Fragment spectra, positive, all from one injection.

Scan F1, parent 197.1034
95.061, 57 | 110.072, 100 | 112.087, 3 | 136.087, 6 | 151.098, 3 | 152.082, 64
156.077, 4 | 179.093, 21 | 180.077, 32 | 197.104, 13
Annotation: The ion is C8H13N4O2+. Class: Carboxylic acids and derivatives. (p = 1.00). Observed at 177 s.

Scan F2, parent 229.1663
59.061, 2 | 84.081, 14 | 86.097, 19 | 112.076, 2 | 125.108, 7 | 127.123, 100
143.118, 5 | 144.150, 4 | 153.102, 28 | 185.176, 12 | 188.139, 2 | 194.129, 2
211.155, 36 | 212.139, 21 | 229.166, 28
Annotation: Fragments: 211.155 C10H19N4O+, 127.123 C7H15N2+. C10H21N4O2+; most likely C10H20N4O2 as [M+H]+. No structure assigned. (p = 0.94). Observed at 181 s.
Structure candidates for C10H20N4O2 [M+H]+, most likely first: 0.15 CC(N)=NCCCCC(N=C(C)N)C(=O)O (in silico); 0.85 none of these

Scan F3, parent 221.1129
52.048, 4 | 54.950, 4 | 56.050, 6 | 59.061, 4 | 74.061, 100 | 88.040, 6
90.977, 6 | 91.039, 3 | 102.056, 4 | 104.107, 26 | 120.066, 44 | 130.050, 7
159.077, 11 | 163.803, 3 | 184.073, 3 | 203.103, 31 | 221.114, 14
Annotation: C8H17N2O5+; most likely C8H16N2O5 as [M+H]+. No structure assigned. Class: Carboxylic acids and derivatives. (p = 0.95). Observed at 181 s.
Structure candidates for C8H16N2O5 [M+H]+, most likely first: 0.59 threonyl-threonine, CC(O)C(N)C(=O)NC(C(=O)O)C(C)O; 0.03 CC(O)C(N)C(=O)OC(C)C(N)C(=O)O; 0.38 none of these

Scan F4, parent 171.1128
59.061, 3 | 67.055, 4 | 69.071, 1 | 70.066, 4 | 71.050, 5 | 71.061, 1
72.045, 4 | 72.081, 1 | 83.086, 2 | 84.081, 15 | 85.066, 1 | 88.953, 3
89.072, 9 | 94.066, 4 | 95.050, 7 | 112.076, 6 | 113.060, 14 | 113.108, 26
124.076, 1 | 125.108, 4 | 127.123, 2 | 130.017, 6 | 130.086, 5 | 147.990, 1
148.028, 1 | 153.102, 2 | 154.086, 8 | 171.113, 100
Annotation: Assigned ions: 113.108 C6H13N2+, 84.081 C5H10N+. The ion is C8H15N2O2+. (p = 0.99). Observed at 182 s.

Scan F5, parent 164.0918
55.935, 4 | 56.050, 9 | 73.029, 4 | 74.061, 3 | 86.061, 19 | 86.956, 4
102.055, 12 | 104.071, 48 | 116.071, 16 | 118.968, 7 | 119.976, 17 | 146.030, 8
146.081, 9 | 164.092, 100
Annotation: Fragment formulas: 116.071 C5H10NO2+, 104.071 C4H10NO2+, 86.061 C4H8NO+. C6H14NO4+; most likely C6H13NO4 as [M+H]+. No structure assigned. Class: Carboxylic acids and derivatives. (p = 0.95). Observed at 182 s.
Structure candidates for C6H13NO4 [M+H]+, most likely first: 0.10 3-(2,3-dihydroxypropylamino)propanoic acid, O=C(O)CCNCC(O)CO; 0.90 none of these

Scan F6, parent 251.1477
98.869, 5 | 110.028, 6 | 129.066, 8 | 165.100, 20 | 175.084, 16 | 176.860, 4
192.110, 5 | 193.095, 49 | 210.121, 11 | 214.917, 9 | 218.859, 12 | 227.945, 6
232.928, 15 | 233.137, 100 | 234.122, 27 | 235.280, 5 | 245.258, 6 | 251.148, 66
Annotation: C10H20N4NaO2+; most likely C10H20N4O2 as [M+Na]+. No structure assigned. Class: Carboxylic acids and derivatives. (p = 0.92). Observed at 182 s.

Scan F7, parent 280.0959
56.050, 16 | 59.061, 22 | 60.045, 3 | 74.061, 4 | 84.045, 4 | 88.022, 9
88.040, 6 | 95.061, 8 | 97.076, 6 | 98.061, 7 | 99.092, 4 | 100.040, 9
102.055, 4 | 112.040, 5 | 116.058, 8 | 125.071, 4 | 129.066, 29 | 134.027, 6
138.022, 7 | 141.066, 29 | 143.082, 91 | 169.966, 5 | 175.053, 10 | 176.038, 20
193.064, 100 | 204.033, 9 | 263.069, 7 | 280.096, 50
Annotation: C9H18N3O5S+; most likely C9H17N3O5S as [M+H]+. No structure assigned. Class: Carboxylic acids and derivatives. (p = 0.94). Observed at 182 s.

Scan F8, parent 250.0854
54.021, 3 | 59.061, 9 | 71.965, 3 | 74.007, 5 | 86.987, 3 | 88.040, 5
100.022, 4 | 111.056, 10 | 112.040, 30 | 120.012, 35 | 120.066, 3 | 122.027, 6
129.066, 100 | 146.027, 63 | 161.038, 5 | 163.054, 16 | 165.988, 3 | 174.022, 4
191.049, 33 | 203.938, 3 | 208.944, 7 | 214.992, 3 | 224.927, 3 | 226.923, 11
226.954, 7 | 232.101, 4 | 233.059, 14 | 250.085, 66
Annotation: C8H16N3O4S+; most likely C8H15N3O4S as [M+H]+. No structure assigned. (p = 0.95). Observed at 183 s.
Structure candidates for C8H15N3O4S [M+H]+, most likely first: 0.19 CC(N)=NC(CSCC(N)C(=O)O)C(=O)O (in silico); 0.81 none of these

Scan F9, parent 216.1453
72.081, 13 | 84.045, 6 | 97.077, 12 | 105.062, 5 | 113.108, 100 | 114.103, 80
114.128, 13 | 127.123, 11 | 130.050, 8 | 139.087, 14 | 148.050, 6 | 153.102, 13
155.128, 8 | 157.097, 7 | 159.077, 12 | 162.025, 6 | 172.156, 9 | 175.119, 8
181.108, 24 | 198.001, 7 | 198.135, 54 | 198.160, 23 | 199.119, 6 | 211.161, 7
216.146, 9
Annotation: Fragments: 198.135 C8H16N5O+, 181.108 C8H13N4O+, 139.087 C7H11N2O+, 114.103 C5H12N3+, 113.108 C6H13N2+, 72.081 C4H10N+. C8H18N5O2+; most likely C8H17N5O2 as [M+H]+. No structure assigned. (p = 0.92). Observed at 184 s.

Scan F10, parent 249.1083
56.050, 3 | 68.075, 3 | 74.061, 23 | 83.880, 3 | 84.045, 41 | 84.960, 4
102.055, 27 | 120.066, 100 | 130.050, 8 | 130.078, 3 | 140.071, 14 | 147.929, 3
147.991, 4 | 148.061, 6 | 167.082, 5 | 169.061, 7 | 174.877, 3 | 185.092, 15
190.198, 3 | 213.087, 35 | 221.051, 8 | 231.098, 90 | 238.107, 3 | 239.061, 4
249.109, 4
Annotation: Glu-Thr, C9H16N2O6, [M+H]+, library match (level 2). SMILES CC(O)C(NC(=O)C(N)CCC(=O)O)C(=O)O. (Organic acids and derivatives / Carboxylic acids and derivatives). Observed at 184 s.

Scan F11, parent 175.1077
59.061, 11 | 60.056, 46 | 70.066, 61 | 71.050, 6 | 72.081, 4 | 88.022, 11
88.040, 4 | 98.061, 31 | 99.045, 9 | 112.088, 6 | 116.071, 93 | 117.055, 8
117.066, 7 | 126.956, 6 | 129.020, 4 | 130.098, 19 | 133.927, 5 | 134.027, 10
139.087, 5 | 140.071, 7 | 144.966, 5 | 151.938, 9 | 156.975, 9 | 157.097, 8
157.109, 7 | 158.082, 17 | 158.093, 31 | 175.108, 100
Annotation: C7H15N2O3+; most likely C7H14N2O3 as [M+H]+. No structure assigned. (p = 0.95). Observed at 185 s.

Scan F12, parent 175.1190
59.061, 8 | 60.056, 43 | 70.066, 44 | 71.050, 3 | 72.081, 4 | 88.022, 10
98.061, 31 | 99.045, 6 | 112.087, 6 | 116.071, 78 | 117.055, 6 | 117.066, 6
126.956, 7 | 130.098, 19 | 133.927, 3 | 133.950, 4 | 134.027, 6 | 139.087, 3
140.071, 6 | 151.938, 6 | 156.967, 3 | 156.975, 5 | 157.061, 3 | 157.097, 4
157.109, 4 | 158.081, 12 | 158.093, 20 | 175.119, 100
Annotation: The ion is C6H15N4O2+. May be an in-source fragment. (p = 1.00). Observed at 185 s.

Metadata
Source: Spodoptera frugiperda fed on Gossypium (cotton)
MS platform: Q Exactive
Preparation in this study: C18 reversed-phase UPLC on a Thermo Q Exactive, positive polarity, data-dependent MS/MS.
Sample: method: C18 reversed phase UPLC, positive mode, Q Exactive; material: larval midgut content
Data set: Massive Cotton pos gutcontent faeces
